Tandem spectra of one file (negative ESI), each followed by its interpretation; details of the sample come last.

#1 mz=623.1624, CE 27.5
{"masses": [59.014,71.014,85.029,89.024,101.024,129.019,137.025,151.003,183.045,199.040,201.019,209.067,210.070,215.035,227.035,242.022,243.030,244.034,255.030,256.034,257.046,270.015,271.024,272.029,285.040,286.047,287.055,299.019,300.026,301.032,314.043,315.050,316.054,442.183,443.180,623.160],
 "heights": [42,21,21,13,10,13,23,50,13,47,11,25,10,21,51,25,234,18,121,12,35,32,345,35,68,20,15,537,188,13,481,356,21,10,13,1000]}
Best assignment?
[M-H]-, C28H32O16, COc1cc(-c2oc3cc(O)cc(O)c3c(=O)c2OC2OC(COC3OC(C)C(O)C(O)C3O)C(O)C(O)C2O)ccc1O, isorhamnetin-3-O-rutinoside [level 2] The isomer COc1cc(-c2oc3cc(O)cc(O)c3c(=O)c2OCC2OC(OC3OC(C)C(O)C(O)C3O)C(O)C(O)C2O)ccc1O fits about as well. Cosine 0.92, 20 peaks.

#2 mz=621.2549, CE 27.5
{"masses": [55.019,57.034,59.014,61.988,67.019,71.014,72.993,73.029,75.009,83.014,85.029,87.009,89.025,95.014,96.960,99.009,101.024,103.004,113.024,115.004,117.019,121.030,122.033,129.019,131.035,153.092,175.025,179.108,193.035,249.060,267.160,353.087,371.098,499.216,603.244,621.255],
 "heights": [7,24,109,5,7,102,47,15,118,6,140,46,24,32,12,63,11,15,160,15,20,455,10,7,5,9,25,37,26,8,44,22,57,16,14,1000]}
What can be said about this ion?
Likely formula C31H42O13 ([M-H]-, ion C31H41O13-).

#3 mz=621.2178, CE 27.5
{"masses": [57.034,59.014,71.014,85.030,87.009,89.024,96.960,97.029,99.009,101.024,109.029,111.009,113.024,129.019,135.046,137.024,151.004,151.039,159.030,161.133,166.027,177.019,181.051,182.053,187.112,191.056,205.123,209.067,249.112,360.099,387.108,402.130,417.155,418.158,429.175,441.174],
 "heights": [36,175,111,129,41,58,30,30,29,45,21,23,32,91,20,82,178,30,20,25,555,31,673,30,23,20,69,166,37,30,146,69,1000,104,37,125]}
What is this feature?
Likely formula C30H38O14 ([M-H]-, ion C30H37O14-).
Candidates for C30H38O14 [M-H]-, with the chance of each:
COc1cc(C2OCC3C(c4cc(OC)c(OC5OC(COC(C)=O)C(O)C(O)C5O)c(OC)c4)OCC23)cc(OC)c1O (0.26)
none of these (0.74)

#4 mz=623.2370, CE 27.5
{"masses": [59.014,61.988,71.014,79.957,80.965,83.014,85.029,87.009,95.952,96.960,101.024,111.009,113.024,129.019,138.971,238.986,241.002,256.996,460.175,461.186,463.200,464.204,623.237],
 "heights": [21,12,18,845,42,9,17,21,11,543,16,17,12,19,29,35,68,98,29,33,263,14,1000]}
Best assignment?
Unassigned.

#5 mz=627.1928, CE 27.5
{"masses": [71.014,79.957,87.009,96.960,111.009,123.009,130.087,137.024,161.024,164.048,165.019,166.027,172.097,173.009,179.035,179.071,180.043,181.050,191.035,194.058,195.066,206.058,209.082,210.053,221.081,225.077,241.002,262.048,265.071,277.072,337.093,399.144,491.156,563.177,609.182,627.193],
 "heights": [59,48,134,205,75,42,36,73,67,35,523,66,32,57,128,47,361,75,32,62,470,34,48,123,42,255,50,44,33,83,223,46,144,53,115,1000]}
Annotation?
Ion formula C28H35O16-; adduct and structure open.

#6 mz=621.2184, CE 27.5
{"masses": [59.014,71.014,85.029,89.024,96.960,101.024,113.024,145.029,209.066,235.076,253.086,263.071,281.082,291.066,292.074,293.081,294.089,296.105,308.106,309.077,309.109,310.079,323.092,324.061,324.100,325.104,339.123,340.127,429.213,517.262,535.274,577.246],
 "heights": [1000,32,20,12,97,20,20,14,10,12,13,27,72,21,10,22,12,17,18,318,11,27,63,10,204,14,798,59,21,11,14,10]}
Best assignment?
Ion formula C30H37O14-; adduct and structure open.

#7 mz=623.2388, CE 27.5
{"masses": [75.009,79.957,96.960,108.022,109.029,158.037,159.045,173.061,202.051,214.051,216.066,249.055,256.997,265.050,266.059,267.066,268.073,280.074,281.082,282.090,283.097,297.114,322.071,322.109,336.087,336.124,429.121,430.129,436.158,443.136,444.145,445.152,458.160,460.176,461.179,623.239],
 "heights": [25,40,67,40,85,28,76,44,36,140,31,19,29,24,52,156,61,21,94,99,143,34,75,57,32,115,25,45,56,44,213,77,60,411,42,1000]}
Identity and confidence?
Likely formula C36H36N2O8 ([M-H]-, ion C36H35N2O8-).

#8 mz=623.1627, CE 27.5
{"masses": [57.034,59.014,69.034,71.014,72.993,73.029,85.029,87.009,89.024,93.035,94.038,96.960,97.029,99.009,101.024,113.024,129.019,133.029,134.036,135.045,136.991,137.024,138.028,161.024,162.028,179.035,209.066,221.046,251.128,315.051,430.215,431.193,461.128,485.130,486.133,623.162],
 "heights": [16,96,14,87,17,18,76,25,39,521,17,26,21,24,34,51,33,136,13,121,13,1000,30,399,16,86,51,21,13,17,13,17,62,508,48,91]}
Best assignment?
Ion formula C28H31O16-; adduct and structure open.

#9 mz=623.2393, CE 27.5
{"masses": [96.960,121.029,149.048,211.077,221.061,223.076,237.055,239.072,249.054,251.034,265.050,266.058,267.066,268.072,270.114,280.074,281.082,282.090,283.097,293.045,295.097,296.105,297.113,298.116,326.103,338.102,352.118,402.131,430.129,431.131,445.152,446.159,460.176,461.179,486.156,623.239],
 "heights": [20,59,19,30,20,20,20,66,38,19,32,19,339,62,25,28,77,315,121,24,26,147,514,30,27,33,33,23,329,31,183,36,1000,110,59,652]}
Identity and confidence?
Likely formula C36H36N2O8 ([M-H]-, ion C36H35N2O8-).

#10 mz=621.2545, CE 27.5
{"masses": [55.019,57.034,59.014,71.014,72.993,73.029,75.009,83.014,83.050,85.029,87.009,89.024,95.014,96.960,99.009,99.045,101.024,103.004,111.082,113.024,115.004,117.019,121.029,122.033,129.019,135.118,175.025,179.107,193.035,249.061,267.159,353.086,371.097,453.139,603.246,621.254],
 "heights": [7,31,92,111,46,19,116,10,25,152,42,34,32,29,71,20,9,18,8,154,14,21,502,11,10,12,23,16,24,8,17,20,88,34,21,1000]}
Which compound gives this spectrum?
Likely formula C31H42O13 ([M-H]-, ion C31H41O13-).

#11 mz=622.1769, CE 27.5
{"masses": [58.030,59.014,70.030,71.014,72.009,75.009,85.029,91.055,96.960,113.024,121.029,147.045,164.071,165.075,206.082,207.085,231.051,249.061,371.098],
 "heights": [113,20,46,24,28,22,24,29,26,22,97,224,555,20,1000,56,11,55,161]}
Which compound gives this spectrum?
No confident match or formula.

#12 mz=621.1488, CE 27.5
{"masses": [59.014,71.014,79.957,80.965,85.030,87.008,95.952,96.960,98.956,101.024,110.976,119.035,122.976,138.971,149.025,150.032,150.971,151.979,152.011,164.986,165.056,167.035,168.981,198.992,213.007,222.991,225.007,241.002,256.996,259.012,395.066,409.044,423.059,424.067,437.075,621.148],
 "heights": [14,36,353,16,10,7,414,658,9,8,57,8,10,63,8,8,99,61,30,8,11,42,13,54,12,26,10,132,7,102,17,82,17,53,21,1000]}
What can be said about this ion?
Likely formula C25H34O16S ([M-H]-, ion C25H33O16S-).

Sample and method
Study organism: Bassia scoparia
MS platform: Q Exactive
Data set: Reference metabolome of Bassia scoparia, several tissues, redundant spectra removed
